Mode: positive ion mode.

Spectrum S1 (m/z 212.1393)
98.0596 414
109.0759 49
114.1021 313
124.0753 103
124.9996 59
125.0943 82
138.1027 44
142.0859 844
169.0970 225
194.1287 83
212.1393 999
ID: Composition C10H18N3O2+; not identified further. Retention 1.8 min.
Annotated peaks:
- 98.0596 = C5H8NO+
- 109.0759 = C6H9N2+
- 114.1021 = C5H12N3+ (C5H6O2 lost)
- 124.0753 = C7H10NO+ (C3H8N2O lost)
- 138.1027 = C7H12N3+ (C3H6O2 lost)
- 142.0859 = C7H12NO2+ (C3H6N2 lost)
- 169.0970 = C8H13N2O2+ (C2H5N lost)
- 194.1287 = C10H16N3O+ (H2O lost)
- 212.1393 = C10H18N3O2+ (precursor)

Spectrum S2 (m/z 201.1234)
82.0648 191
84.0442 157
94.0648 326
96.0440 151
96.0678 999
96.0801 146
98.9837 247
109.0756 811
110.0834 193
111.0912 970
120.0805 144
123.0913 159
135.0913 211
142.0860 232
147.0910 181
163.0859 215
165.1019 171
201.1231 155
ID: C9H17N2O3+; most likely C9H16N2O3 as [M+H]+. No structure assigned. Retention 1.8 min.
Annotated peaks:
- 82.0648 = C5H8N+
- 84.0442 = C4H6NO+
- 94.0648 = C6H8N+
- 96.0440 = C5H6NO+
- 96.0801 = C6H10N+
- 109.0756 = C6H9N2+ (C3H8O3 lost)
- 111.0912 = C6H11N2+ (C3H6O3 lost)
- 120.0805 = C8H10N+ (CH7NO3 lost)
- 123.0913 = C7H11N2+ (C2H6O3 lost)
- 135.0913 = C8H11N2+ (CH6O3 lost)
- 142.0860 = C7H12NO2+ (C2H5NO lost)
- 147.0910 = C9H11N2+ (3 H2O lost)
- 165.1019 = C9H13N2O+ (2 H2O lost)
- 201.1231 = C9H17N2O3+ (precursor)

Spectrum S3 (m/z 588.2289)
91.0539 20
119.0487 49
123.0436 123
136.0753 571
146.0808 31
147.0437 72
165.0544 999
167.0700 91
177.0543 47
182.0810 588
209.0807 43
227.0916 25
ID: Best ion formula, uncertain: C26H38NO14+. This ion alone may not settle the call. Retention 1.9 min.
Annotated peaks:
- 119.0487 = C8H7O+
- 123.0436 = C7H7O2+
- 136.0753 = C8H10NO+
- 147.0437 = C9H7O2+
- 165.0544 = C9H9O3+
- 167.0700 = C9H11O3+
- 177.0543 = C10H9O3+
- 182.0810 = C9H12NO3+
- 209.0807 = C11H13O4+

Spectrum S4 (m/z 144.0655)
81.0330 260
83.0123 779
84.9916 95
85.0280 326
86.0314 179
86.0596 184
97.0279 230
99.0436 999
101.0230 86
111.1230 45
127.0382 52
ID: Composition C6H10NO3+; not identified further. Retention 1.8 min.
Annotated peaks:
- 81.0330 = C5H5O+ (CH5NO2 lost)
- 83.0123 = C4H3O2+ (C2H7NO lost)
- 84.9916 = C3HO3+ (C3H9N lost)
- 85.0280 = C4H5O2+ (C2H5NO lost)
- 86.0596 = C4H8NO+ (C2H2O2 lost)
- 97.0279 = C5H5O2+ (CH5NO lost)
- 99.0436 = C5H7O2+ (CH3NO lost)
- 101.0230 = C4H5O3+ (C2H5N lost)
- 127.0382 = C6H7O3+ (NH3 lost)

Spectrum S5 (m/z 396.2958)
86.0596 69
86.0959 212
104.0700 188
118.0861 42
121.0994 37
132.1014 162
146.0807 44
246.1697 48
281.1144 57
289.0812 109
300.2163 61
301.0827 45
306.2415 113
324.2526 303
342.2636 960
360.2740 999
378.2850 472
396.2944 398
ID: Formula only (level 4): C19H41NO7, [M+H]+. Retention 1.9 min.
Annotated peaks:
- 86.0596 = C4H8NO+
- 86.0959 = C5H12N+
- 104.0700 = C4H10NO2+
- 118.0861 = C5H12NO2+
- 132.1014 = C6H14NO2+
- 146.0807 = C6H12NO3+
- 300.2163 = C16H30NO4+ (C3H12O3 lost)
- 306.2415 = C19H32NO2+ (H10O5 lost)
- 324.2526 = C19H34NO3+ (H8O4 lost)
- 342.2636 = C19H36NO4+ (3 H2O lost)
- 360.2740 = C19H38NO5+ (2 H2O lost)
- 378.2850 = C19H40NO6+ (H2O lost)
- 396.2944 = C19H42NO7+ (precursor)

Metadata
Sample origin: Sorghum bicolor
Acquired on: Orbitrap Fusion
Study design: Sorghum root metabolomics in response to colonization by arbuscular mycorrhizal fungi. Two sorghum accessions were inoculated with different mycorrhizal species or a mixture, and compared with non-inoculated roots.
Method: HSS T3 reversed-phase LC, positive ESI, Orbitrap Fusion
Material: root
Strain: accession PI56
Data set: Sorghum Root Metabolomics
MassIVE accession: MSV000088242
